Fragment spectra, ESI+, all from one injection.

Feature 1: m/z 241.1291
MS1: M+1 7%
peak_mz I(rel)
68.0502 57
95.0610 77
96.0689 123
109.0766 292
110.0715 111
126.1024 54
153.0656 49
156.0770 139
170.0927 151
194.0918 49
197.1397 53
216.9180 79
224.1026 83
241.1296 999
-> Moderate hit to Anserine, Cn1cncc1CC(NC(=O)CCN)C(=O)O; C10H16N4O3 as [M+H]+. The formula is firmer than the structure. Eluted at 634 s.
Annotated peaks: 241.1296 C10H17N4O3+ precursor; 224.1026 C10H14N3O3+; 197.1397 C9H17N4O+; 170.0927 C7H12N3O2+; 153.0656 C7H9N2O2+; 126.1024 C6H12N3+; 110.0715 C5H8N3+; 109.0766 C6H9N2+; 95.0610 C5H7N2+; 68.0502 C4H6N+

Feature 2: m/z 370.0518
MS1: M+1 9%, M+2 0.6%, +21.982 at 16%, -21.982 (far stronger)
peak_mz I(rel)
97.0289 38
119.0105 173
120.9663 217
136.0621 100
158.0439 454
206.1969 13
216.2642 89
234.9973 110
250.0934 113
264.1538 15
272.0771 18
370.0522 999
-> C10H14N5O7P, seen as [M+Na]+. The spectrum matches adenosine 5'-monophosphate, C1(O)C(COP(=O)(O)O)OC(n2cnc3c(N)ncnc32)C1O (MSI level 2). (Nucleosides, nucleotides, and analogues / Purine nucleotides). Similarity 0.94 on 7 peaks. Eluted at 637 s.
Annotated peaks: 370.0522 C10H14N5NaO7P+ precursor; 158.0439 C5H5N5Na+; 136.0621 C5H6N5+ protonated adenine; 119.0105 C5H4NaO2+; 97.0289 C5H5O2+

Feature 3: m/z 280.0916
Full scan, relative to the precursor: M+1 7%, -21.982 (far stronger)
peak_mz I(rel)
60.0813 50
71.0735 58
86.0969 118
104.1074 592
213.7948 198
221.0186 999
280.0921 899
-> [M+Na]+ of C8H20NO6P: Glycero-3-phosphocholine, C[N+](C)(C)CCOP(=O)([O-])OCC(O)CO. Eluted at 646 s.
Chance of each structure for C8H20NO6P [M+Na]+: Glycero-3-phosphocholine, C[N+](C)(C)CCOP(=O)([O-])OCC(O)CO 0.97; something else 0.03
Annotated peaks: 280.0921 C8H20NNaO6P+ precursor; 221.0186 C5H11NaO6P+ (piece *CCOP(=O)([O-])OCC(O)CO); 104.1074 C5H14NO+ choline; 86.0969 C5H12N+; 60.0813 C3H10N+ protonated trimethylamine

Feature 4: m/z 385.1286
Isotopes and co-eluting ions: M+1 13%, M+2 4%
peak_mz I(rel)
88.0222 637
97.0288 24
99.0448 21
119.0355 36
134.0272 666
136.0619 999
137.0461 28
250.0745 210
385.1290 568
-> Putatively S-adenosylhomocysteine (C14H20N6O5S, [M+H]+): Nc1ncnc2c1ncn2C1OC(CSCCC(N)C(=O)O)C(O)C1O Regioisomers cannot be ruled out by MS2. Compound class: 5-deoxyribonucleosides. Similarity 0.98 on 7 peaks. Eluted at 587 s.
Annotated peaks: 385.1290 C14H21N6O5S+ precursor; 250.0745 C9H16NO5S+ (piece *C1OC(CSCCC(N)C(=O)O)C(O)C1O); 137.0461 C5H5N4O+; 136.0619 C5H6N5+ protonated adenine; 134.0272 C4H8NO2S+ (piece *SCCC(N)C(=O)O); 119.0355 C5H3N4+; 99.0448 C5H7O2+; 97.0288 C5H5O2+; 88.0222 C3H6NS+

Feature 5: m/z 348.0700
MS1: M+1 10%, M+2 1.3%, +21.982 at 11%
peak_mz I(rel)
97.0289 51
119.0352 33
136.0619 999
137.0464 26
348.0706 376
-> Putatively adenosine 5'-monophosphate (C10H14N5O7P, [M+H]+): Nc1ncnc2c1ncn2C1OC(COP(=O)(O)O)C(O)C1O Could also be 3'-AMP (Nc1ncnc2c1ncn2C1OC(CO)C(OP(=O)(O)O)C1O). (Nucleosides, nucleotides, and analogues / Purine nucleotides). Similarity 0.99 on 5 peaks. Eluted at 628 s.
Annotated peaks: 348.0706 C10H15N5O7P+ precursor; 137.0464 C5H5N4O+; 136.0619 C5H6N5+; 119.0352 C5H3N4+; 97.0289 C5H5O2+

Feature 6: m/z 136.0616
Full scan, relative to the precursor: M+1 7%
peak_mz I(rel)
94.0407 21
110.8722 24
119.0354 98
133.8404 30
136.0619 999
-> The ion is C5H6N5+. Class: Imidazopyrimidines. Eluted at 641 s.
Annotated peaks: 136.0619 C5H6N5+ precursor; 119.0354 C5H3N4+; 94.0407 C4H4N3+

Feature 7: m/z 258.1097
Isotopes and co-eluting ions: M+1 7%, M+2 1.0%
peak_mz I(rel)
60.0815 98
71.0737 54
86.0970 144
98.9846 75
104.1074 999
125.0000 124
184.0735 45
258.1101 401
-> Unassigned. Eluted at 634 s.

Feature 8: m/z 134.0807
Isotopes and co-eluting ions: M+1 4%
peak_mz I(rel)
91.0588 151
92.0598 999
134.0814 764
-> No confident match or formula. Eluted at 651 s.

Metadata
Source: Mus musculus
MS platform: Thermo Q Exactive HF hybrid Orbitrap
Study design: Neonatal mice were made hyperglycemic with streptozotocin to model phase I retinopathy of prematurity, and retinas at postnatal day 10 were compared with vehicle-injected controls. The study asks how hyperglycemia changes retinal amino acid and metabolite profiles.
Health: hyperglycemia-associated retinopathy (phase I ROP model)
Extract: 80% methanol
Material: Retina
Treatment: streptozotocin 50 mg/kg/day i.p. P1-P9
Strain: C57BL/6J
Time: postnatal day 10
Method: HILIC; SeQuant ZIC-pHILIC (150 x 2.1mm, 5um)
Data set: Postnatal hyperglycemia alters amino acid profile in retinas
Accession: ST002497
